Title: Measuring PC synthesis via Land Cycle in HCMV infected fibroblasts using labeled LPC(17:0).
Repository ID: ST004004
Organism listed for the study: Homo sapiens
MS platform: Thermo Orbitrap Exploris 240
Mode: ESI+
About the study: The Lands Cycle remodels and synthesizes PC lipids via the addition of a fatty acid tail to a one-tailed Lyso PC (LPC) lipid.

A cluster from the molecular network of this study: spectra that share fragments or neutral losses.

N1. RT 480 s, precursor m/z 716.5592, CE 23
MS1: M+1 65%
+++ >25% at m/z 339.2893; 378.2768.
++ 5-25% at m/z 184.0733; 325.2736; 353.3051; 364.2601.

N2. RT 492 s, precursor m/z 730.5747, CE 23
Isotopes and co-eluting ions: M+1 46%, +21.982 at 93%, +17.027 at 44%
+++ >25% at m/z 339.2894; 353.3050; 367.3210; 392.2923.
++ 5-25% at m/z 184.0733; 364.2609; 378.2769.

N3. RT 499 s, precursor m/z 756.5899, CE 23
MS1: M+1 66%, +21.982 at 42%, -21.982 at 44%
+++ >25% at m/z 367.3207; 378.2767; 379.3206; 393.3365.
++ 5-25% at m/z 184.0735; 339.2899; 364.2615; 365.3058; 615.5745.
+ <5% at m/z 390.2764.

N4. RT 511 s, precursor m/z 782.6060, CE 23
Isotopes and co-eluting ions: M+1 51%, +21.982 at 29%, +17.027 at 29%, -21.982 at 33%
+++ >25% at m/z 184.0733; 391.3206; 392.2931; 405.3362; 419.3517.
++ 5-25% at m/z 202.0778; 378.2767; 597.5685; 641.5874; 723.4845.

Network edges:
N3 - N1: 40.0307 (+C3H4)
N2 - N1: 14.0155 (+CH2)
N4 - N2: 52.0313 (+C4H4)

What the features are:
N1: Likely formula C40H78NO7P ([M+H]+, ion C40H79NO7P+). Likely class: Glycerophospholipids.
N3: The ion is C43H83NO7P+. Likely class: Glycerophospholipids.
N2: Fragments: 392.2923 C20H43NO4P+, 367.3210 C23H43O3+, 353.3050 C22H41O3+, 339.2894 C21H39O3+. The ion is C41H81NO7P+. Likely class: Glycerophospholipids. Estimated probability 1.00.
N4: The ion is C45H85NO7P+. Likely class: Glycerophospholipids.
